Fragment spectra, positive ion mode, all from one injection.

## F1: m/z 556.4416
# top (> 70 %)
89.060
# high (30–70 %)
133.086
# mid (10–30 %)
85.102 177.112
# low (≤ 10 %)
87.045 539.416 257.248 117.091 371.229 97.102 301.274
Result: Ion formula C28H62NO9+; adduct and structure open. Class: Organooxygen compounds. RT = 11.6 min.
Assigned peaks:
  85.102 C6H13+
  87.045 C4H7O2+
  89.060 C4H9O2+
  97.102 C7H13+
  117.091 C6H13O2+
  133.086 C6H13O3+
  177.112 C8H17O4+
  257.248 C16H33O2+
  371.229 C16H35O9+
  539.416 C28H59O9+

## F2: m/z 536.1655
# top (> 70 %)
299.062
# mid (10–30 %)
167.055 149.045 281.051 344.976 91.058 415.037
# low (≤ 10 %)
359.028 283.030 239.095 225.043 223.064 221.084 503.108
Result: Unassigned. RT = 11.7 min

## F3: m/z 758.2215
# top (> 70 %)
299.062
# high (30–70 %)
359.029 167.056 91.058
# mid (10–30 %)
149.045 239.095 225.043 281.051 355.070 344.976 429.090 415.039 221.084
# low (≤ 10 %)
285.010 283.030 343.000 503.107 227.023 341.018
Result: Unassigned. RT = 11.8 min

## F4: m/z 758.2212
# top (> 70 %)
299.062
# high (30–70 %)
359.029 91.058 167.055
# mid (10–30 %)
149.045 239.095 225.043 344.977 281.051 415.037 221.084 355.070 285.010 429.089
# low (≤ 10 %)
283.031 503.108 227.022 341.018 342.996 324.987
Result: Unassigned. RT = 11.9 min

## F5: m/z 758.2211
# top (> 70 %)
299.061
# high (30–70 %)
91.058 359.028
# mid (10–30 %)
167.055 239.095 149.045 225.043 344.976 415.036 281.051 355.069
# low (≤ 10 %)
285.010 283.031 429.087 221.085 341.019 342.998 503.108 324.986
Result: Unassigned. RT = 12.0 min

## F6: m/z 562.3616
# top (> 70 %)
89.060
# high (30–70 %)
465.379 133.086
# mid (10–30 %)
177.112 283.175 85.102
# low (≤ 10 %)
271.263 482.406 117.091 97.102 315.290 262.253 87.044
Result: Ion C25H56NO10S+, likely [M+NH4]+ of C25H52O10S; structure open. Class: Organic sulfuric acids and derivatives. RT = 12.0 min.
Assigned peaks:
  85.102 C6H13+
  89.060 C4H9O2+
  117.091 C6H13O2+
  133.086 C6H13O3+
  177.112 C8H17O4+
  283.175 C12H27O7+
  465.379 C25H53O7+
Structure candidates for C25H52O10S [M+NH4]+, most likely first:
  0.47 CCCCCCCCCCCCCOCCOCCOCCOCCOCCOCCOS(=O)(=O)O
  0.53 not listed

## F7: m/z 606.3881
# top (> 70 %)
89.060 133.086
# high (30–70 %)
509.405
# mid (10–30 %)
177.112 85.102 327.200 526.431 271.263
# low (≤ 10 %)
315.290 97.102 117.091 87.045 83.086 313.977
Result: Ion C27H60NO11S+, likely [M+NH4]+ of C27H56O11S; structure open. RT = 12.0 min.
Assigned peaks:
  83.086 C6H11+
  85.102 C6H13+
  87.045 C4H7O2+
  89.060 C4H9O2+
  97.102 C7H13+
  117.091 C6H13O2+
  133.086 C6H13O3+
  177.112 C8H17O4+
  271.263 C17H35O2+
  315.290 C19H39O3+
  327.200 C18H31O3S+
  509.405 C27H57O8+
Structure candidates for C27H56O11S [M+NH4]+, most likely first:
  0.47 CCCCCCCCCCCCCOCCOCCOCCOCCOCCOCCOCCOS(=O)(=O)O
  0.53 not listed

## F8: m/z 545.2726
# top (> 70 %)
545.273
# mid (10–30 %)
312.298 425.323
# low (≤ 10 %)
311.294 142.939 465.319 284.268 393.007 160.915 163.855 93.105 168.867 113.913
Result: No annotation. RT = 12.1 min

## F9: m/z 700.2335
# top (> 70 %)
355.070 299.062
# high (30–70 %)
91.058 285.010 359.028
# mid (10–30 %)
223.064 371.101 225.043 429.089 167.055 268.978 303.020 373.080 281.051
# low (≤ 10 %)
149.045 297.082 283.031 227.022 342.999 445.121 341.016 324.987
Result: Not annotated. RT = 12.3 min

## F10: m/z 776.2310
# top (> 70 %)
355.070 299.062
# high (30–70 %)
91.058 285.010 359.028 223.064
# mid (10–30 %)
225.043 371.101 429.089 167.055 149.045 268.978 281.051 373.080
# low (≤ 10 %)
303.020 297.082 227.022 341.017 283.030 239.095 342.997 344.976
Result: No annotation. RT = 12.4 min

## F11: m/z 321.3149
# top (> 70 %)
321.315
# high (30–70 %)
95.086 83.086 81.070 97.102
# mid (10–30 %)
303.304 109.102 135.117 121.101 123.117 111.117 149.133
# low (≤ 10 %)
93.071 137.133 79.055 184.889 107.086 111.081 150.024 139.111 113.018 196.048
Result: Ion formula C22H41O+; adduct and structure open. Class: Fatty Acyls. RT = 12.4 min.
Assigned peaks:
  79.055 C6H7+
  81.070 C6H9+
  83.086 C6H11+
  93.071 C7H9+
  95.086 C7H11+
  97.102 C7H13+
  107.086 C8H11+
  109.102 C8H13+
  111.081 C7H11O+
  111.117 C8H15+
  121.101 C9H13+
  123.117 C9H15+
  135.117 C10H15+
  137.133 C10H17+
  149.133 C11H17+
  321.315 C22H41O+ precursor

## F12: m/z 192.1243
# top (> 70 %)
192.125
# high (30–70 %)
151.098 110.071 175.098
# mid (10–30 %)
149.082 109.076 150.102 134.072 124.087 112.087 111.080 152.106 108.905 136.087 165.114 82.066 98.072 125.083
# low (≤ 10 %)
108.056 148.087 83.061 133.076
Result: Ion formula C9H14N5+; adduct and structure open. RT = 12.9 min.
Assigned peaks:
  82.066 C5H8N+
  83.061 C4H7N2+
  98.072 C4H8N3+
  108.056 C5H6N3+
  109.076 C6H9N2+
  110.071 C5H8N3+
  112.087 C5H10N3+
  124.087 C6H10N3+
  125.083 C5H9N4+
  133.076 C8H9N2+
  134.072 C7H8N3+
  136.087 C7H10N3+
  148.087 C8H10N3+
  149.082 C7H9N4+
  151.098 C7H11N4+
  152.106 C7H12N4+•
  165.114 C8H13N4+
  175.098 C9H11N4+
  192.125 C9H14N5+ precursor

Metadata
Source given for the study: environmental samples
MS platform: Q Exactive
Preparation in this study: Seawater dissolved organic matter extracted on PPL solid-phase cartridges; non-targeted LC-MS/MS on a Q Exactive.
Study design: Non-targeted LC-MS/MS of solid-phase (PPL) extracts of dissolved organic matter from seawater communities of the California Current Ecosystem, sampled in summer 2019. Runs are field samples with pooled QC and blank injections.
Extract: PPL solid-phase extraction
Material: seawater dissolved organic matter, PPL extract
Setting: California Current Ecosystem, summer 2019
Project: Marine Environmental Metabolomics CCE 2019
